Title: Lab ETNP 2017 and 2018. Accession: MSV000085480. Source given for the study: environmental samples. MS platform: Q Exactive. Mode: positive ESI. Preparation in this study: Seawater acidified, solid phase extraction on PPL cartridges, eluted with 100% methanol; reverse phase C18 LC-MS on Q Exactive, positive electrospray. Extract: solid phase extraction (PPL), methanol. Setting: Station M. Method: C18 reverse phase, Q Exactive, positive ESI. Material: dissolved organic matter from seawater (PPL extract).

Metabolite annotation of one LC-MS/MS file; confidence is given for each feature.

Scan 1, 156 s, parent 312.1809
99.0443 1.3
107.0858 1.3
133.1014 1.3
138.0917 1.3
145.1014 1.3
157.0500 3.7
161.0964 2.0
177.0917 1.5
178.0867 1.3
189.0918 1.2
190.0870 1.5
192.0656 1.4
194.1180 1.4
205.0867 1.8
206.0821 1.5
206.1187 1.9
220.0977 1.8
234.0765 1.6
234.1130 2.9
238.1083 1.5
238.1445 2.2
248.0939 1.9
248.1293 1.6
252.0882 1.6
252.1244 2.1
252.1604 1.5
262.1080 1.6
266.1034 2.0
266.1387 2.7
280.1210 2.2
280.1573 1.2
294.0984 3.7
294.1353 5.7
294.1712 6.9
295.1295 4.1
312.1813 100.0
The ion is C16H26NO5+. This ion alone may not settle the call. Estimated probability 0.94.

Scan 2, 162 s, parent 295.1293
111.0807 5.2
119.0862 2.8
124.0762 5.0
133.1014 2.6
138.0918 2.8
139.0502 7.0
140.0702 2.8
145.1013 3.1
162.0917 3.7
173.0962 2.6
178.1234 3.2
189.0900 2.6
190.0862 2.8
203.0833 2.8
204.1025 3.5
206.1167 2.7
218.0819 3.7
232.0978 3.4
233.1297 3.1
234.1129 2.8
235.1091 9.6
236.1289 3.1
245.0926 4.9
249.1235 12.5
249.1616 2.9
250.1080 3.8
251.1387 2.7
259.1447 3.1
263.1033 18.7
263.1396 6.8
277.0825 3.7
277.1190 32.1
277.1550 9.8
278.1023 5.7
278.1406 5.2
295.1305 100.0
The ion is C14H19N2O5+. Estimated probability 0.99.

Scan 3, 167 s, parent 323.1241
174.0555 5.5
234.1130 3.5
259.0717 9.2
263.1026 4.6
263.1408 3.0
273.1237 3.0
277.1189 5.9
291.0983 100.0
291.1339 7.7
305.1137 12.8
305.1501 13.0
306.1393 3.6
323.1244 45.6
Ion formula probably C15H19N2O6+. Estimated probability 0.53.

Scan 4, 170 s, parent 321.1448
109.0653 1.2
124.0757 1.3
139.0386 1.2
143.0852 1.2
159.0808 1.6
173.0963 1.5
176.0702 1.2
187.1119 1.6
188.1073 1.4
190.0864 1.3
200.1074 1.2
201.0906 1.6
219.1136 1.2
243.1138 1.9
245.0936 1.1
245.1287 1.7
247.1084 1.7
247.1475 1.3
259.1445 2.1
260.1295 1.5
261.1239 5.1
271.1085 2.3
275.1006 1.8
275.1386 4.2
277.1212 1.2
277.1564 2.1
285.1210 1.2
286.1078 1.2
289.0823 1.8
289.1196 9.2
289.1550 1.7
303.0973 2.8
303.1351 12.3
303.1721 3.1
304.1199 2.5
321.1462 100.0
The ion is C16H21N2O5+. Estimated probability 1.00.

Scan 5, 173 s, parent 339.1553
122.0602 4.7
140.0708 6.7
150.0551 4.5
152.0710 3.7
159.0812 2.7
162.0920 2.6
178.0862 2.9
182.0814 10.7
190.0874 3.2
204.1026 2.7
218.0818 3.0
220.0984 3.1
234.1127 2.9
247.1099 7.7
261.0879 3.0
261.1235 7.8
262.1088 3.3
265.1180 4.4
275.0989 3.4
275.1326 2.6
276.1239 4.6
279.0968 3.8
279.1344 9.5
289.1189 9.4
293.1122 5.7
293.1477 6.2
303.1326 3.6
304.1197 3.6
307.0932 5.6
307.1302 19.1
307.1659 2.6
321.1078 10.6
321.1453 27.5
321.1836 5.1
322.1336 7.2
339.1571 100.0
The ion is C16H23N2O6+. Estimated probability 0.99.

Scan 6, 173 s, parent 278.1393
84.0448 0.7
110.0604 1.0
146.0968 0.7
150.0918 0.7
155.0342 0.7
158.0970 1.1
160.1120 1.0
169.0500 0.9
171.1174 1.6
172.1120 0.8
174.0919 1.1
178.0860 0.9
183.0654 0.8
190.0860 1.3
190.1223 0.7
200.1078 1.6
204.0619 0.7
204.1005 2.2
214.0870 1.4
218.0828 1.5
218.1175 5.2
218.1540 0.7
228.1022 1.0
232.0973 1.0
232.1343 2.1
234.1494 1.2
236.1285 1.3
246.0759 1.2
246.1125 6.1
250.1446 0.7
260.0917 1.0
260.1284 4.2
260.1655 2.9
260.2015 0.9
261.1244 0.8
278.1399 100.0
The ion is C15H20NO4+. Estimated probability 1.00.

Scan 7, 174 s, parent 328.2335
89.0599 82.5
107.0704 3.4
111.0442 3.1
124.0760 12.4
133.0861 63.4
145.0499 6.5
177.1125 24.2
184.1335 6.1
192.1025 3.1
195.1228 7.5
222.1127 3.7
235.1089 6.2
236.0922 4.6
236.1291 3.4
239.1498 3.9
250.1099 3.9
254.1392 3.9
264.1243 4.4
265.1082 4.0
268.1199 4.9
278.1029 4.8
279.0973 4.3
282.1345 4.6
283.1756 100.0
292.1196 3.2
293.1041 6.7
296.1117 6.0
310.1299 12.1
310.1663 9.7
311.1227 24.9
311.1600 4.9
Ion C14H34NO7+, likely [M+NH4]+ of C14H30O7; structure open. Estimated probability 0.95.

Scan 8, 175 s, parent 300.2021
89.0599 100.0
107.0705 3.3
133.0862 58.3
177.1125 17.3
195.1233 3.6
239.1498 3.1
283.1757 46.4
C12H26O7, seen as [M+NH4]+; assigned to Hexaethylene glycol, OCCOCCOCCOCCOCCOCCO. Estimated probability 0.95.
Possible structures for C12H26O7 [M+NH4]+ (probability): Hexaethylene glycol, OCCOCCOCCOCCOCCOCCO: 95%; other: 5%

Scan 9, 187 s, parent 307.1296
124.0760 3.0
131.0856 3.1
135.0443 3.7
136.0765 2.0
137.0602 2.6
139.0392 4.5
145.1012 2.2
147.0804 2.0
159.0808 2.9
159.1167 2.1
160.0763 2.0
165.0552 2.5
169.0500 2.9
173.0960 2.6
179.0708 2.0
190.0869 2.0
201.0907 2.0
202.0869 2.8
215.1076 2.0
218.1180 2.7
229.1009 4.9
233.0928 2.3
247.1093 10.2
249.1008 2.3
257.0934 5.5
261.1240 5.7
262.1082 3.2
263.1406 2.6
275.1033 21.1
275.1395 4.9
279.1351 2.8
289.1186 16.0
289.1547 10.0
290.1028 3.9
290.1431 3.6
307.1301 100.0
The ion is C15H19N2O5+. Possibly formed in the source. Estimated probability 0.99.

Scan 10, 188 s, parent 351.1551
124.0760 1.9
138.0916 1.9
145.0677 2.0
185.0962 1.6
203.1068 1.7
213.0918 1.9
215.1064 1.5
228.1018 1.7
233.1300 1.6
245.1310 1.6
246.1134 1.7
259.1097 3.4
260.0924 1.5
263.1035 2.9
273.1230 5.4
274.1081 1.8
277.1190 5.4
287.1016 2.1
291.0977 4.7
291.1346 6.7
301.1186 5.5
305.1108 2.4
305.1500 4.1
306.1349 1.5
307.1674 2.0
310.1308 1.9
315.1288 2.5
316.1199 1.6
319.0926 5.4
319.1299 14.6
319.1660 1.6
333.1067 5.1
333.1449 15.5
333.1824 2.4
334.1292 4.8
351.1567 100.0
The ion is C17H23N2O6+. Estimated probability 0.97.

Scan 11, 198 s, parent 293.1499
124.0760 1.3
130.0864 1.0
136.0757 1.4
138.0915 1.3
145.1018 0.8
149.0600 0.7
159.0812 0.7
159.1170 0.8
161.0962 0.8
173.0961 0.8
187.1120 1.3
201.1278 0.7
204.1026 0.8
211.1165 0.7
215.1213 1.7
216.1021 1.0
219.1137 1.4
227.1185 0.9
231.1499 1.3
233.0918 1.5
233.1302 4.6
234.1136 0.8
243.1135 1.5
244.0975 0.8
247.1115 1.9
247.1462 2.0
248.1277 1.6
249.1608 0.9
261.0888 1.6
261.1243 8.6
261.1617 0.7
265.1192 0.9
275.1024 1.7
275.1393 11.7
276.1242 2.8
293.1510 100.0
The ion is C15H21N2O4+. Estimated probability 0.99.
Possible structures for C15H20N2O4 [M+H]+ (probability): Epiderstatin, CC1CC(C)C(O)=NC1=CC(=O)CC1CC(=O)N=C(O)C1: 6%; Bripiodionen, CC(C)C1OC(=C2C(=O)C(CC(N)=O)N=C2O)C=CC1C: 6%; other: 88%

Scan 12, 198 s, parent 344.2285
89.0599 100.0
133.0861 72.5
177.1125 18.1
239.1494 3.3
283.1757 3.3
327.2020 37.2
C14H30O8, seen as [M+NH4]+; assigned to heptaethylene glycol, OCCOCCOCCOCCOCCOCCOCCO. Estimated probability 0.96.
Possible structures for C14H30O8 [M+NH4]+ (probability): heptaethylene glycol, OCCOCCOCCOCCOCCOCCOCCO: 96%; other: 4%

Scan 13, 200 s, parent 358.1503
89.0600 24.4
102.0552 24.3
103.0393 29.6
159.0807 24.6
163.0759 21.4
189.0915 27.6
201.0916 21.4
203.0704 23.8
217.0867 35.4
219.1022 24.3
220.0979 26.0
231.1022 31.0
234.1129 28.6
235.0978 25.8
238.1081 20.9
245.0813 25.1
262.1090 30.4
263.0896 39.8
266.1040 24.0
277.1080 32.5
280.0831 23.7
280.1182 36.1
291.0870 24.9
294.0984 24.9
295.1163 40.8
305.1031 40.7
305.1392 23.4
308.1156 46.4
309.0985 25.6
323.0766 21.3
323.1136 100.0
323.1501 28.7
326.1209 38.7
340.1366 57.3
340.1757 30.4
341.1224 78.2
The ion is C16H24NO8+. Estimated probability 1.00.

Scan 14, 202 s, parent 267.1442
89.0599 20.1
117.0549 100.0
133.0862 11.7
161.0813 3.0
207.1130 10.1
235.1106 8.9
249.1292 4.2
Ion C11H23O7+, likely [M+H]+ of C11H22O7; structure open. Estimated probability 0.98.
Possible structures for C11H22O7 [M+H]+ (probability): COC(=O)COCCOCCOCCOCCO: 22%; other: 78%

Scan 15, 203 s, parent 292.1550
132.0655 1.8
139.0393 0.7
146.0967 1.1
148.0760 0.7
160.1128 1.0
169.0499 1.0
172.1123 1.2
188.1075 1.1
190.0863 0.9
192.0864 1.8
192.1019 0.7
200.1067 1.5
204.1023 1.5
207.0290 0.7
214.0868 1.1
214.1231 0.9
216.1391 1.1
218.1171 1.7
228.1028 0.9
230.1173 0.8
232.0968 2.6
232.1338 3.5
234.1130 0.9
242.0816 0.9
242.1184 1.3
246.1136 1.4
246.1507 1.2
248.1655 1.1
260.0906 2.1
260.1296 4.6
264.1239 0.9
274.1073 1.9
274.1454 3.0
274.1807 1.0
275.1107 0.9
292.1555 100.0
The ion is C16H22NO4+. Estimated probability 0.97.

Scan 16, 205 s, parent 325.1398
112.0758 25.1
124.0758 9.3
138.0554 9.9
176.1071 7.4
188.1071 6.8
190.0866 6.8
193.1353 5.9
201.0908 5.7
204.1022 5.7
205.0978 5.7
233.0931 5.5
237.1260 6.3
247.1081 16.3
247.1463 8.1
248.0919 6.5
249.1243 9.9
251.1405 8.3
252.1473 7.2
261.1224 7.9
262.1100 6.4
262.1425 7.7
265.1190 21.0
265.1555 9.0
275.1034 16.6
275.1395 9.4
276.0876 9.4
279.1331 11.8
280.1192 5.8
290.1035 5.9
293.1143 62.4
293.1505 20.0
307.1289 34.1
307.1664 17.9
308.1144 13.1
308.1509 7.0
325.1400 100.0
The ion is C15H21N2O6+. Estimated probability 0.95.

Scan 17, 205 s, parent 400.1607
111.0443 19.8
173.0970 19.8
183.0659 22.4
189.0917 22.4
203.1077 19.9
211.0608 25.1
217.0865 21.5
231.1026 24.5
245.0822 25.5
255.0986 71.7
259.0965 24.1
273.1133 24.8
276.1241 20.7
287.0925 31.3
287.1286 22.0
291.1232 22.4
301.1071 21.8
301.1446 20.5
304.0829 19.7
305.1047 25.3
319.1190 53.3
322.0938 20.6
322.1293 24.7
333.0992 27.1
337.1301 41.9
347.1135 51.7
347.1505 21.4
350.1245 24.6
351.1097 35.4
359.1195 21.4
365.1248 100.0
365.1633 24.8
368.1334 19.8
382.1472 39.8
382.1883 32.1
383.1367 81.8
The ion is C18H26NO9+. Estimated probability 1.00.

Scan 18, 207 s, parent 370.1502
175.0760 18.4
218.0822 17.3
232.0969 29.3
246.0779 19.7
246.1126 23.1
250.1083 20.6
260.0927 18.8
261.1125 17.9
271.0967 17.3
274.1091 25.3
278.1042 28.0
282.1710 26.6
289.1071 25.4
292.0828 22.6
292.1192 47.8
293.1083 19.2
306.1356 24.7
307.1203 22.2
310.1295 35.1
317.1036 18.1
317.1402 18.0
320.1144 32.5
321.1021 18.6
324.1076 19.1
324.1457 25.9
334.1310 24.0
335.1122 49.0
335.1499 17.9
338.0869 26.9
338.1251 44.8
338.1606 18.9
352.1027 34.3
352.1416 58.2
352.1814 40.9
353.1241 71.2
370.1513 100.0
The ion is C17H24NO8+. Estimated probability 0.99.
